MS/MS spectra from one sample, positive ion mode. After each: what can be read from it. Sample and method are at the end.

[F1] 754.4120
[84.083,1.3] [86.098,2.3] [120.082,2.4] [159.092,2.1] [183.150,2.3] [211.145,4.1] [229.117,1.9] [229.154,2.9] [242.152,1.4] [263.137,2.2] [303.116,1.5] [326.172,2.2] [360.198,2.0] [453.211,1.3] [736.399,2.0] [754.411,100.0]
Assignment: C39H54F2N7O6+ fits the precursor and fragments; [M+H]+ of C39H53F2N7O6. Structure not assigned. It comes off at 267 s.
Annotated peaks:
159.092 = C10H11N2+
183.150 = C10H19N2O+
229.117 = C8H15N5O3+•
229.154 = C11H21N2O3+
242.152 = C8H21FN3O4+
263.137 = C15H17F2N2+
453.211 = C25H27F2N4O2+
736.399 = C39H52F2N7O5+
754.411 = C39H54F2N7O6+ precursor

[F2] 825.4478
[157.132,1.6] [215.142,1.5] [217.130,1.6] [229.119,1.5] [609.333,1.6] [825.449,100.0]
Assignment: No confident match or formula. It comes off at 272 s.

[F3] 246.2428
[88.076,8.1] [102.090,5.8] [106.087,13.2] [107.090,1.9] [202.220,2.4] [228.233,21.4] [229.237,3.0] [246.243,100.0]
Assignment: Ion formula C14H32NO2+; adduct and structure open. Class: Fatty Acyls. It comes off at 296 s.
Annotated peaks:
228.233 = C14H30NO+
246.243 = C14H32NO2+ precursor

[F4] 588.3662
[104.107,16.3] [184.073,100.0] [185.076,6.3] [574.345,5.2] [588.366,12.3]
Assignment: [M+H]+ of PC 22:3, C30H54NO8P. It comes off at 352 s.
Annotated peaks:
104.107 = C5H14NO+
184.073 = C5H15NO4P+
588.366 = C30H55NO8P+ precursor

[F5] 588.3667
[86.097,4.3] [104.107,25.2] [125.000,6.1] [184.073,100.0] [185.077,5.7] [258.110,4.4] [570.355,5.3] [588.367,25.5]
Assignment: [M+H]+ of PC 22:3, C30H54NO8P. It comes off at 358 s.
Annotated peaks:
86.097 = C5H12N+
104.107 = C5H14NO+
125.000 = C2H6O4P+
184.073 = C5H15NO4P+
258.110 = C8H21NO6P+
588.367 = C30H55NO8P+ precursor

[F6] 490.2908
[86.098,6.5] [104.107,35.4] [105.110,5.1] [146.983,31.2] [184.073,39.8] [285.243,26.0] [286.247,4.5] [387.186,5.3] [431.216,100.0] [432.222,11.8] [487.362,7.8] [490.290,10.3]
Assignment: [M+Na]+ of LPC 14:0, C22H46NO7P; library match, given at the level the spectrum supports. The spectrum gives chain length, not branching or attachment site. It comes off at 365 s.
Annotated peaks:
104.107 = C5H14NO+
146.983 = C2H5NaO4P+
285.243 = C17H33O3+
490.290 = C22H46NNaO7P+ precursor

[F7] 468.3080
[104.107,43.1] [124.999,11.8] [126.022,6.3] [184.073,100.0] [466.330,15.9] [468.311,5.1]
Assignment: Fragments are those of a lysophosphatidylcholine. Mass fits LPC 14:0, C22H46NO7P, as [M+H]+. It comes off at 375 s.
Annotated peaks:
104.107 = C5H14NO+
184.073 = C5H15NO4P+
468.311 = C22H47NO7P+ precursor

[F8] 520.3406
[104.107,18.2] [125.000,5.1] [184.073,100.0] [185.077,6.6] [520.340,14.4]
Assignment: LPC 18:2, C26H50NO7P, [M+H]+; lysophosphatidylcholine by its class-specific fragments. It comes off at 383 s.
Annotated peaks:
104.107 = C5H14NO+
125.000 = C2H6O4P+
184.073 = C5H15NO4P+
520.340 = C26H51NO7P+ precursor

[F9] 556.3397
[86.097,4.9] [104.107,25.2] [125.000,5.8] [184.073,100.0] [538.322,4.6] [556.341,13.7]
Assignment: Level 3: LPC 21:5 | C29H50NO7P | [M+H]+. It comes off at 383 s.
Annotated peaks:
86.097 = C5H12N+
104.107 = C5H14NO+
125.000 = C2H6O4P+
184.073 = C5H15NO4P+
556.341 = C29H51NO7P+ precursor

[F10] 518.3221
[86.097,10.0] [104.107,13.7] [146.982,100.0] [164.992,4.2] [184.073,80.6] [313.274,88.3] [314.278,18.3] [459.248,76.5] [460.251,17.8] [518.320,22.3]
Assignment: C24H50NO7P, [M+Na]+: LPC 16:0 or an isomer (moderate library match). Compound class: lysophosphatidylcholine. It comes off at 388 s.
Annotated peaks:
86.097 = C5H12N+
104.107 = C5H14NO+
146.982 = C2H5NaO4P+
313.274 = C19H37O3+
459.248 = C21H41NaO7P+
518.320 = C24H50NNaO7P+ precursor

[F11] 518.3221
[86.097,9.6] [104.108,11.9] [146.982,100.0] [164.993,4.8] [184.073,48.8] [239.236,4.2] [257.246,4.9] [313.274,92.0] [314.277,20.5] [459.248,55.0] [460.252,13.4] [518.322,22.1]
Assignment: Tentative: LPC 16:0 (C24H50NO7P, [M+Na]+). Class: lysophosphatidylcholine. It comes off at 389 s.
Annotated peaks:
86.097 = C5H12N+
104.108 = C5H14NO+
146.982 = C2H5NaO4P+
313.274 = C19H37O3+
459.248 = C21H41NaO7P+
518.322 = C24H50NNaO7P+ precursor

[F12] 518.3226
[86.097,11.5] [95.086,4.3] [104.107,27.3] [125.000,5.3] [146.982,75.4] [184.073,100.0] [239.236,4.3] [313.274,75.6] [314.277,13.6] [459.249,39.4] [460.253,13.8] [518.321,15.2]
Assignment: Ion formula C24H50NNaO7P+; adduct and structure open. Class: Glycerophospholipids. It comes off at 391 s.
Annotated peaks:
86.097 = C5H12N+
95.086 = C7H11+
104.107 = C5H14NO+
146.982 = C2H5NaO4P+
313.274 = C19H37O3+
459.249 = C21H41NaO7P+
518.321 = C24H50NNaO7P+ precursor

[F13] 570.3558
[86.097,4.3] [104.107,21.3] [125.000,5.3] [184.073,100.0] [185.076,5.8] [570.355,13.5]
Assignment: Fragments are those of a lysophosphatidylcholine. Mass fits LPC 22:5, C30H52NO7P, as [M+H]+. It comes off at 393 s.
Annotated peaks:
86.097 = C5H12N+
104.107 = C5H14NO+
125.000 = C2H6O4P+
184.073 = C5H15NO4P+
570.355 = C30H53NO7P+ precursor

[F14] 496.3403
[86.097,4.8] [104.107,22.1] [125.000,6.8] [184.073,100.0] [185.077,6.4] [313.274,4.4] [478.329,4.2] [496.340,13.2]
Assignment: Fragments are those of a lysophosphatidylcholine. Mass fits LPC 16:0, C24H50NO7P, as [M+H]+. It comes off at 394 s.
Annotated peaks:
86.097 = C5H12N+
104.107 = C5H14NO+
125.000 = C2H6O4P+
184.073 = C5H15NO4P+
313.274 = C19H37O3+
478.329 = C24H49NO6P+
496.340 = C24H51NO7P+ precursor

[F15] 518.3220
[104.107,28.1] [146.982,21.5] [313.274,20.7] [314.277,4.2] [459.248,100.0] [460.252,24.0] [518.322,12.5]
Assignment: [M+Na]+ of C24H50NO7P. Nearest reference: LPC 16:0; the fit is partial. It comes off at 394 s.
Annotated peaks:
104.107 = C5H14NO+
146.982 = C2H5NaO4P+
313.274 = C19H37O3+
459.248 = C21H41NaO7P+
518.322 = C24H50NNaO7P+ precursor

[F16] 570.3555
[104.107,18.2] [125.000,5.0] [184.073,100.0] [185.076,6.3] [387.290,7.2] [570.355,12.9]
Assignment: Lipid: LPC 22:5 (C30H52NO7P, [M+H]+). It comes off at 395 s.
Annotated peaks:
104.107 = C5H14NO+
125.000 = C2H6O4P+
184.073 = C5H15NO4P+
387.290 = C25H39O3+
570.355 = C30H53NO7P+ precursor

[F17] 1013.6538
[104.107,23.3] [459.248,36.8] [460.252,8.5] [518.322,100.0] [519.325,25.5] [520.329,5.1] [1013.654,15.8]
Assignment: Ion formula C48H100N2NaO14P2+; adduct and structure open. It comes off at 396 s.
Annotated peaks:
104.107 = C5H14NO+
518.322 = C24H50NNaO7P+
1013.654 = C48H100N2NaO14P2+ precursor

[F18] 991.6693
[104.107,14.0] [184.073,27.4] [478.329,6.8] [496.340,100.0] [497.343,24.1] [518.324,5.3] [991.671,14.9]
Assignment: Ion formula C48H101N2O14P2+; adduct and structure open. Class: Glycerophospholipids. It comes off at 398 s.
Annotated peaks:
104.107 = C5H14NO+
184.073 = C5H15NO4P+
478.329 = C24H49NO6P+
496.340 = C24H51NO7P+
518.324 = C26H49NO7P+
991.671 = C48H101N2O14P2+ precursor

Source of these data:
Sample origin: Kyphosus cinerascens
Instrument: maXis
Preparation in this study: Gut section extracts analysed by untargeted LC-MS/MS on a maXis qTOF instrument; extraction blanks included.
Treatment: wild diet
Material: pyloric caeca
Setting: wild-caught
Dataset: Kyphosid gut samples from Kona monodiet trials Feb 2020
